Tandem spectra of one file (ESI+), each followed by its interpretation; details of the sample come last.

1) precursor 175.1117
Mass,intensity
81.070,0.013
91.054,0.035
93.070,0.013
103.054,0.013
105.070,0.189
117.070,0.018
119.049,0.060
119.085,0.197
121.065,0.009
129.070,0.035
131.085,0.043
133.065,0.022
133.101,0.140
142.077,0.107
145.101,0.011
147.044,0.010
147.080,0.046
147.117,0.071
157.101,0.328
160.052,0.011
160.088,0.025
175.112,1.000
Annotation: Ion formula C12H15O+; adduct and structure open. tR 2.7 min.
Fragment ions: 175.112 = precursor; 157.101 = C12H13+ (loss of H2O); 147.117 = C11H15+ (loss of CO); 147.080 = C10H11O+ (loss of C2H4); 142.077 = C11H10+•; 133.101 = C10H13+ (loss of C2H2O); 133.065 = C9H9O+ (loss of C3H6); 131.085 = C10H11+ (loss of C2H4O); 129.070 = C10H9+ (loss of C2H6O); 119.085 = C9H11+ (loss of C3H4O); 119.049 = C8H7O+ (loss of C4H8); 117.070 = C9H9+ (loss of C3H6O); 105.070 = C8H9+ (loss of C4H6O); 91.054 = C7H7+ (loss of C5H8O); 81.070 = C6H9+ (loss of C6H6O)

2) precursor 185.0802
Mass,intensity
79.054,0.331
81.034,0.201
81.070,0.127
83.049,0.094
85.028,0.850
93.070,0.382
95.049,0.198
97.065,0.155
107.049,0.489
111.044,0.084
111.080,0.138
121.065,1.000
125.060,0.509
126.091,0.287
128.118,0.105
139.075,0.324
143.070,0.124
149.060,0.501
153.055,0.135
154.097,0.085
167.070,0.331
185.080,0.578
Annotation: Ion formula C9H13O4+; adduct and structure open. tR 0.7 min.
Fragment ions: 185.080 = precursor; 167.070 = C9H11O3+ (loss of H2O); 153.055 = C8H9O3+ (loss of CH4O); 149.060 = C9H9O2+ (loss of 2 H2O); 143.070 = C7H11O3+ (loss of C2H2O); 139.075 = C8H11O2+ (loss of CH2O2); 125.060 = C7H9O2+ (loss of C2H4O2); 121.065 = C8H9O+ (loss of CH2O2 + H2O); 111.080 = C7H11O+ (loss of C2H2O3); 111.044 = C6H7O2+ (loss of C3H6O2); 107.049 = C7H7O+ (loss of C2H6O3); 97.065 = C6H9O+ (loss of C3H4O3); 95.049 = C6H7O+ (loss of C3H6O3); 93.070 = C7H9+ (loss of C2H4O4); 85.028 = C4H5O2+ (loss of C5H8O2); 83.049 = C5H7O+ (loss of C4H6O3); 81.070 = C6H9+ (loss of C3H4O4); 81.034 = C5H5O+ (loss of C4H8O3); 79.054 = C6H7+ (loss of C3H6O4)

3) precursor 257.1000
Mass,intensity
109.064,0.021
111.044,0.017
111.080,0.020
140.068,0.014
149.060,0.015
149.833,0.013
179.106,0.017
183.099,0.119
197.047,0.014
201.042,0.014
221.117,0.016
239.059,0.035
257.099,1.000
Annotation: No confident match or formula. tR 1.7 min.

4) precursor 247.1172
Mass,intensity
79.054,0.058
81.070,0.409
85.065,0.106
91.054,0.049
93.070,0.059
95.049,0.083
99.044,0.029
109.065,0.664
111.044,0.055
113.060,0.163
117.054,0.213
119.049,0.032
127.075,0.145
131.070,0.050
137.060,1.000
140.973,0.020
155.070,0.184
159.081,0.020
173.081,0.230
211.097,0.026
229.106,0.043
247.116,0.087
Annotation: Ion C11H19O6+, likely [M+H]+ of C11H18O6; structure open. tR 1.1 min.
Fragment ions: 247.116 = precursor; 229.106 = C11H17O5+ (loss of H2O); 173.081 = C8H13O4+ (loss of C3H6O2); 155.070 = C8H11O3+ (loss of C3H8O3); 137.060 = C8H9O2+ (loss of C3H10O4); 131.070 = C6H11O3+ (loss of C5H8O3); 127.075 = C7H11O2+ (loss of C4H8O4); 117.054 = C5H9O3+ (loss of C6H10O3); 113.060 = C6H9O2+ (loss of C5H10O4); 111.044 = C6H7O2+ (loss of C5H12O4); 109.065 = C7H9O+ (loss of C4H10O5); 95.049 = C6H7O+ (loss of C5H12O5); 93.070 = C7H9+ (loss of C4H10O6); 91.054 = C7H7+ (loss of C4H12O6); 85.065 = C5H9O+ (loss of C6H10O5); 81.070 = C6H9+ (loss of C5H10O6); 79.054 = C6H7+ (loss of C5H12O6)

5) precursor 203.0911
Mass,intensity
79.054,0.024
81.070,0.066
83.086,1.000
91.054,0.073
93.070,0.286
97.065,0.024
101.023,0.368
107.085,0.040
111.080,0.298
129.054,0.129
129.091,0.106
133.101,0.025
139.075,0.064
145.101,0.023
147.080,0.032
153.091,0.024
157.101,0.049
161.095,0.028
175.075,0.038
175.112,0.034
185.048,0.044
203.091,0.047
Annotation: Ion formula C9H15O5+; adduct and structure open. tR 1.8 min.
Fragment ions: 203.091 = precursor; 139.075 = C8H11O2+ (loss of CH2O2 + H2O); 129.091 = C7H13O2+ (loss of C2H2O3); 129.054 = C6H9O3+ (loss of C3H6O2); 111.080 = C7H11O+ (loss of C2H4O4); 101.023 = C4H5O3+ (loss of C5H10O2); 93.070 = C7H9+ (loss of C2H6O5); 91.054 = C7H7+ (loss of C2H8O5); 83.086 = C6H11+ (loss of C3H4O5); 81.070 = C6H9+ (loss of C3H6O5)

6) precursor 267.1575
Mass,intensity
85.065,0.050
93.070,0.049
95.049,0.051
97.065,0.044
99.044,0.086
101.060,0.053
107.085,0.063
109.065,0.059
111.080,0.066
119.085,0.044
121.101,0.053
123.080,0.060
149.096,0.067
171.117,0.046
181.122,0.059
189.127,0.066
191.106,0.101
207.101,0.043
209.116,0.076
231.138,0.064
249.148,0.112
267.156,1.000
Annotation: No annotation. tR 3.0 min.

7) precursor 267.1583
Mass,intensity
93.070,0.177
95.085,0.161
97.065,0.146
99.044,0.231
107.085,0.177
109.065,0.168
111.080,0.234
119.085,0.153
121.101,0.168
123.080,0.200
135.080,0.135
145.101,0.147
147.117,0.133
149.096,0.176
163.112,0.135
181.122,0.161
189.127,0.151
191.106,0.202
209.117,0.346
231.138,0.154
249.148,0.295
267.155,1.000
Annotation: Not annotated. tR 3.6 min.

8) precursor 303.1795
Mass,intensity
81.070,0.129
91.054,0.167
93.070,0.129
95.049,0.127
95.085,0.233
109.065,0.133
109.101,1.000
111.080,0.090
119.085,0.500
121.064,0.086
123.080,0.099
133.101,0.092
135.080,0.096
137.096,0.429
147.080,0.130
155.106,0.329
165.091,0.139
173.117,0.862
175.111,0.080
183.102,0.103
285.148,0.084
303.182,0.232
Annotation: Ion C15H27O6+, likely [M+H]+ of C15H26O6; structure open. tR 3.6 min.
Fragment ions: 303.182 = precursor; 183.102 = C10H15O3+ (loss of C5H12O3); 175.111 = C12H15O+ (loss of C3H12O5); 173.117 = C9H17O3+ (loss of C6H10O3); 165.091 = C10H13O2+ (loss of C5H14O4); 155.106 = C9H15O2+ (loss of C6H12O4); 147.080 = C10H11O+ (loss of C5H16O5); 137.096 = C9H13O+ (loss of C6H14O5); 133.101 = C10H13+ (loss of C5H14O6); 121.064 = C8H9O+ (loss of C7H18O5); 119.085 = C9H11+ (loss of C6H16O6); 111.080 = C7H11O+ (loss of C8H16O5); 109.101 = C8H13+ (loss of C7H14O6); 109.065 = C7H9O+ (loss of C8H18O5); 95.085 = C7H11+; 95.049 = C6H7O+; 93.070 = C7H9+; 91.054 = C7H7+; 81.070 = C6H9+

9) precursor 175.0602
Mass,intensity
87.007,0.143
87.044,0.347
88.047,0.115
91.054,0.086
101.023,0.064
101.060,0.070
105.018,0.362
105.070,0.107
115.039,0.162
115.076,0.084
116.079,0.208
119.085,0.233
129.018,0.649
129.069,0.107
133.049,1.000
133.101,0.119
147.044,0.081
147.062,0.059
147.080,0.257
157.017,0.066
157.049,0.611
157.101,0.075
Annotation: Ion formula C7H11O5+; adduct and structure open. tR 0.8 min.
Fragment ions: 157.049 = C7H9O4+ (loss of H2O); 133.049 = C5H9O4+ (loss of C2H2O); 129.018 = C5H5O4+ (loss of C2H6O); 115.039 = C5H7O3+ (loss of C2H4O2); 105.018 = C3H5O4+ (loss of C4H6O); 101.060 = C5H9O2+ (loss of C2H2O3); 101.023 = C4H5O3+ (loss of C3H6O2); 87.044 = C4H7O2+ (loss of C3H4O3); 87.007 = C3H3O3+ (loss of C4H8O2)

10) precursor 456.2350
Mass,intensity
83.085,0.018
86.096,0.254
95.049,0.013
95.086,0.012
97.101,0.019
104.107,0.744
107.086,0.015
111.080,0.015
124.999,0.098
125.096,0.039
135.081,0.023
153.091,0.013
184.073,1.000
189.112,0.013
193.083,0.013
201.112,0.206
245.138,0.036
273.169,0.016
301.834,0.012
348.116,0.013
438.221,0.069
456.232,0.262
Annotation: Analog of LPC 10:0; mass difference +43.9898, +CO2. Likely C19H38NO9P, observed as [M+H]+. Likely change: a carboxyl group added. The formula is firmer than the structure. tR 3.4 min.
Fragment ions: 456.232 = precursor; 273.169 = C14H25O5+ (loss of C5H14NO4P); 184.073 = C5H15NO4P+; 124.999 = C2H6O4P+; 104.107 = C5H14NO+; 95.086 = C7H11+; 86.096 = C5H12N+

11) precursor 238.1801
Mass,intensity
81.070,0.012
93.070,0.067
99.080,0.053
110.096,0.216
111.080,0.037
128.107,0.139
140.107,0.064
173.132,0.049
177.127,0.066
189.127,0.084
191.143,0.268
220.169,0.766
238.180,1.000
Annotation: Ion C14H24NO2+, likely [M+H]+ of C14H23NO2; structure open. tR 1.9 min.
Fragment ions: 238.180 = precursor; 220.169 = C14H22NO+ (loss of H2O); 191.143 = C13H19O+ (loss of CH5NO); 189.127 = C13H17O+ (loss of CH7NO); 177.127 = C12H17O+ (loss of C2H7NO); 173.132 = C13H17+ (loss of CH7NO2); 140.107 = C8H14NO+ (loss of C6H10O); 128.107 = C7H14NO+ (loss of C7H10O); 111.080 = C7H11O+ (loss of C7H13NO); 110.096 = C7H12N+ (loss of C7H12O2); 99.080 = C6H11O+ (loss of C8H13NO); 93.070 = C7H9+ (loss of C7H15NO2)
Chance of each structure for C14H23NO2 [M+H]+: NCC1(C2(O)CC3CCC2C3)CC2CCC1O2 7%; NCC1(C(O)C2CC=CCC2)CC2CCC1O2 6%; O=C1CCCCC12CNCC1CCCCC12O (in silico) 5%; none of these 82%

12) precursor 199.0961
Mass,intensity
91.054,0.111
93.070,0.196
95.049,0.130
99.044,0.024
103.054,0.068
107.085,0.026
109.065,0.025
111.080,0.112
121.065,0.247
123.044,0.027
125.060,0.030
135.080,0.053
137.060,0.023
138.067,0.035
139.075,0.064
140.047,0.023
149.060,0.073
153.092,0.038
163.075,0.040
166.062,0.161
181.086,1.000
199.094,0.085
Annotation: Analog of Methylxanthoxylin (COc1cc(OC)c(C(C)=O)c(O)c1C); mass difference -12.0000, -C. So [M+H]+ of C10H14O4. The scaffold is a hypothesis. tR 1.4 min.
Fragment ions: 181.086 = C10H13O3+ (loss of H2O); 166.062 = C9H10O3+•; 163.075 = C10H11O2+ (loss of 2 H2O); 153.092 = C9H13O2+ (loss of CH2O2); 149.060 = C9H9O2+ (loss of CH6O2); 139.075 = C8H11O2+ (loss of C2H4O2); 137.060 = C8H9O2+ (loss of C2H6O2); 125.060 = C7H9O2+ (loss of C3H6O2); 121.065 = C8H9O+ (loss of C2H6O3); 109.065 = C7H9O+ (loss of C3H6O3); 107.085 = C8H11+ (loss of C2H4O4); 103.054 = C8H7+ (loss of C2H8O4); 95.049 = C6H7O+ (loss of C4H8O3); 93.070 = C7H9+ (loss of C3H6O4); 91.054 = C7H7+ (loss of C3H8O4)

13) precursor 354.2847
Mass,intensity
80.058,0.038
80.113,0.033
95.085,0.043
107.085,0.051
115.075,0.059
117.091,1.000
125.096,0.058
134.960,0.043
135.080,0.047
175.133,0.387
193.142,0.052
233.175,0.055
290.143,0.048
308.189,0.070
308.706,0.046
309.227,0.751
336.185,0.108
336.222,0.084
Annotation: Ion C17H40NO6+, likely [M+NH4]+ of C17H36O6; structure open. Class: Organooxygen compounds. tR 3.3 min.
Fragment ions: 309.227 = C15H33O6+ (loss of C2H7N); 193.142 = C9H21O4+ (loss of C8H19NO2); 175.133 = C9H19O3+ (loss of C8H21NO3); 117.091 = C6H13O2+; 115.075 = C6H11O2+; 107.085 = C8H11+; 95.085 = C7H11+
Chance of each structure for C17H36O6 [M+NH4]+: CCOCC(C)OCC(C)OCC(C)OCC(C)OCC(C)O 43%; CCOC(C)COC(C)COC(C)COC(C)COC(C)CO 11%; CCOCCCOCCCOCCCOCCCOCCCO (in silico) 3%; none of these 43%

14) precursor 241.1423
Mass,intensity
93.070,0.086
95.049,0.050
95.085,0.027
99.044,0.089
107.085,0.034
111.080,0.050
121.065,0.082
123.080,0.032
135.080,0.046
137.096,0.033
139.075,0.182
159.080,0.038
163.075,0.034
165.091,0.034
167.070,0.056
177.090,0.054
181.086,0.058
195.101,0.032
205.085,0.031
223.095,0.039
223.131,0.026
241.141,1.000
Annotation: No annotation. tR 2.0 min.

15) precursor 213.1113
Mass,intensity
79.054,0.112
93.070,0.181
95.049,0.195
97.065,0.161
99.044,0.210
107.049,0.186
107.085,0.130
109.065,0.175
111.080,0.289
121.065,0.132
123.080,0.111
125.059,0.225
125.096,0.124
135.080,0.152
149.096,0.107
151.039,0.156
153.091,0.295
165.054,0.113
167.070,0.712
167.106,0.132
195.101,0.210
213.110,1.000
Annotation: Not annotated. tR 1.5 min.

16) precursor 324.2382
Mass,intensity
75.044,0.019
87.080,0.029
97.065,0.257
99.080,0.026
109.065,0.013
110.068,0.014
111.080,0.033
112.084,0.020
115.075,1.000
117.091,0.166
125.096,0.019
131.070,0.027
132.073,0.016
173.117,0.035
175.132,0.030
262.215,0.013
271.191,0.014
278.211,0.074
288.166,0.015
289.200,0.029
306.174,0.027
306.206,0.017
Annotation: Ion C15H34NO6+, likely [M+NH4]+ of C15H30O6; structure open. tR 3.3 min.
Fragment ions: 117.091 = C6H13O2+; 115.075 = C6H11O2+; 97.065 = C6H9O+

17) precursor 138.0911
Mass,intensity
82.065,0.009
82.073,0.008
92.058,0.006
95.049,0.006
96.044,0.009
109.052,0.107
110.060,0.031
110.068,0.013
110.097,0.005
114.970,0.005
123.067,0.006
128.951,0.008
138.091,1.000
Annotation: Ion C8H12NO+, likely [M+H]+ of C8H11NO; structure open. tR 0.7 min.
Fragment ions: 138.091 = precursor; 110.097 = C7H12N+ (loss of CO); 110.060 = C6H8NO+ (loss of C2H4); 109.052 = C6H7NO+•; 96.044 = C5H6NO+ (loss of C3H6); 95.049 = C6H7O+ (loss of C2H5N); 82.065 = C5H8N+ (loss of C3H4O)
Chance of each structure for C8H11NO [M+H]+: p-phenetidine, CCOc1ccc(N)cc1 34%; 4-(ethylamino)phenol, CCNc1ccc(O)cc1 7%; 4-ethenyl-2-ethyl-1,2-dihydropyrrol-3-one, C=CC1=CNC(CC)C1=O 7%; none of these 52%

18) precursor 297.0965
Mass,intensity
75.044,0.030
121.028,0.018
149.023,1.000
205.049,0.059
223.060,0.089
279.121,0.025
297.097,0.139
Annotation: Ion formula C14H17O7+; adduct and structure open. tR 2.1 min.
Fragment ions: 297.097 = precursor; 223.060 = C11H11O5+ (loss of C3H6O2); 205.049 = C11H9O4+ (loss of C3H8O3); 149.023 = C8H5O3+ (loss of C6H12O4)

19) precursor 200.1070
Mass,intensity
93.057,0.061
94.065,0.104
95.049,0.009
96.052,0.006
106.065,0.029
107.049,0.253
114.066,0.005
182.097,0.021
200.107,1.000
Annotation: Ion C13H14NO+, likely [M+H]+ of C13H13NO; structure open. tR 1.0 min.
Fragment ions: 200.107 = precursor; 182.097 = C13H12N+ (loss of H2O); 107.049 = C7H7O+ (loss of C6H7N); 106.065 = C7H8N+ (loss of C6H6O); 94.065 = C6H8N+ (loss of C7H6O); 93.057 = C6H7N+•

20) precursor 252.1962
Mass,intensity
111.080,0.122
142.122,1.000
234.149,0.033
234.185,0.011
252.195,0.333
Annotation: Ion formula C15H26NO2+; adduct and structure open. tR 2.6 min.
Fragment ions: 252.195 = precursor; 142.122 = C8H16NO+ (loss of C7H10O); 111.080 = C7H11O+ (loss of C8H15NO)

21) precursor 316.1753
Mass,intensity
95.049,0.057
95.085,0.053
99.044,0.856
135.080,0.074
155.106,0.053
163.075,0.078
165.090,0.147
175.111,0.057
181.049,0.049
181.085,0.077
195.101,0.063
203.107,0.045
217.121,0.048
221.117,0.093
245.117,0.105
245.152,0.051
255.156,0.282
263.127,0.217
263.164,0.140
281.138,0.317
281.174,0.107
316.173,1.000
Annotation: Ion C15H26NO6+, likely [M+NH4]+ of C15H22O6; structure open. tR 3.0 min.
Fragment ions: 316.173 = precursor; 281.138 = C15H21O5+ (loss of H2O + NH3); 263.127 = C15H19O4+ (loss of 2 H2O + NH3); 245.117 = C15H17O3+ (loss of H9NO3); 221.117 = C13H17O3+ (loss of C2H9NO3); 217.121 = C14H17O2+ (loss of CH9NO4); 203.107 = C13H15O2+ (loss of C2H11NO4); 195.101 = C11H15O3+ (loss of C4H11NO3); 181.085 = C10H13O3+ (loss of C5H13NO3); 175.111 = C12H15O+ (loss of C3H11NO5); 165.090 = C10H13O2+ (loss of C5H13NO4); 163.075 = C10H11O2+ (loss of C5H15NO4); 155.106 = C9H15O2+ (loss of C6H11NO4); 99.044 = C5H7O2+; 95.085 = C7H11+; 95.049 = C6H7O+

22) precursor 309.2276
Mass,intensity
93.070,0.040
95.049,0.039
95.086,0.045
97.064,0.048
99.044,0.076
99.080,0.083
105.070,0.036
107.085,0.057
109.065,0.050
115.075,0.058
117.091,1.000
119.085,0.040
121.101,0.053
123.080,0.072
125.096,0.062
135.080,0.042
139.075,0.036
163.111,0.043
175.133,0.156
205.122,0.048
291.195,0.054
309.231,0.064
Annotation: Ion C15H33O6+, likely [M+H]+ of C15H32O6; structure open. tR 3.3 min.
Fragment ions: 175.133 = C9H19O3+ (loss of C6H14O3); 163.111 = C11H15O+ (loss of C4H18O5); 119.085 = C9H11+ (loss of C6H22O6); 117.091 = C6H13O2+ (loss of C9H20O4); 115.075 = C6H11O2+ (loss of C9H22O4); 109.065 = C7H9O+; 107.085 = C8H11+; 99.080 = C6H11O+; 99.044 = C5H7O2+; 97.064 = C6H9O+; 95.086 = C7H11+; 93.070 = C7H9+

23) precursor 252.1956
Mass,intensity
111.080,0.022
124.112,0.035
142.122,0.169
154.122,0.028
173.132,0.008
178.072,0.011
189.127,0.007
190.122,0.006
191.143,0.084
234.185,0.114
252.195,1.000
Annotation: Ion formula C15H26NO2+; adduct and structure open. tR 1.7 min.
Fragment ions: 252.195 = precursor; 234.185 = C15H24NO+ (loss of H2O); 191.143 = C13H19O+ (loss of C2H7NO); 189.127 = C13H17O+ (loss of C2H9NO); 173.132 = C13H17+ (loss of C2H9NO2); 154.122 = C9H16NO+ (loss of C6H10O); 142.122 = C8H16NO+ (loss of C7H10O); 124.112 = C8H14N+ (loss of C7H12O2); 111.080 = C7H11O+ (loss of C8H15NO)

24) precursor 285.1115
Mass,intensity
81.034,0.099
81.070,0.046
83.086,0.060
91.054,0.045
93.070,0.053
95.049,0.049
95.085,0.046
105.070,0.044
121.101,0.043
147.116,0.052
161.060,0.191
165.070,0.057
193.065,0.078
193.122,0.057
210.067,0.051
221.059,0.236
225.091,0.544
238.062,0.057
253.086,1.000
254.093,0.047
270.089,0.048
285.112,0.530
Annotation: Ion formula C17H17O4+; adduct and structure open. tR 3.5 min.
Fragment ions: 285.112 = precursor; 253.086 = C16H13O3+ (loss of CH4O); 225.091 = C15H13O2+ (loss of C2H4O2); 221.059 = C15H9O2+ (loss of C2H8O2); 193.065 = C14H9O+ (loss of C3H8O3); 165.070 = C13H9+ (loss of C4H8O4); 161.060 = C10H9O2+ (loss of C7H8O2); 105.070 = C8H9+ (loss of C9H8O4); 95.085 = C7H11+ (loss of C10H6O4); 95.049 = C6H7O+ (loss of C11H10O3); 93.070 = C7H9+ (loss of C10H8O4); 91.054 = C7H7+ (loss of C10H10O4); 83.086 = C6H11+; 81.070 = C6H9+; 81.034 = C5H5O+
Chance of each structure for C17H18O5 [M+H-H2O]+: guaiacyl chalcone, COc1cc(C=CC(O)c2ccc(O)c(OC)c2)ccc1O 40%; none of these 60%

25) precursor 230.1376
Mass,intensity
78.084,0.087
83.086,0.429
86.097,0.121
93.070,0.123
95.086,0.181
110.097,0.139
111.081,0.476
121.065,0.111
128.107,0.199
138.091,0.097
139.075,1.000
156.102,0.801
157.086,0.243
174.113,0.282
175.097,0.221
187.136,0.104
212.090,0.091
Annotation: Ion formula C11H20NO4+; adduct and structure open. tR 1.9 min.
Fragment ions: 175.097 = C8H15O4+ (loss of C3H5N); 174.113 = C8H16NO3+ (loss of C3H4O); 157.086 = C8H13O3+ (loss of C3H7NO); 156.102 = C8H14NO2+ (loss of C3H6O2); 139.075 = C8H11O2+ (loss of C3H9NO2); 138.091 = C8H12NO+ (loss of C3H8O3); 128.107 = C7H14NO+ (loss of C4H6O3); 121.065 = C8H9O+ (loss of C3H11NO3); 111.081 = C7H11O+ (loss of C4H9NO3); 110.097 = C7H12N+ (loss of C4H8O4); 95.086 = C7H11+ (loss of C4H9NO4); 93.070 = C7H9+ (loss of C4H11NO4); 86.097 = C5H12N+ (loss of C6H8O4); 83.086 = C6H11+ (loss of C5H9NO4)

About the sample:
Study organism: Homo sapiens
MS platform: Q Exactive
Material: surface swab
Extract: ethanol
Setting: house
Title: Homechem LCMS data
Repository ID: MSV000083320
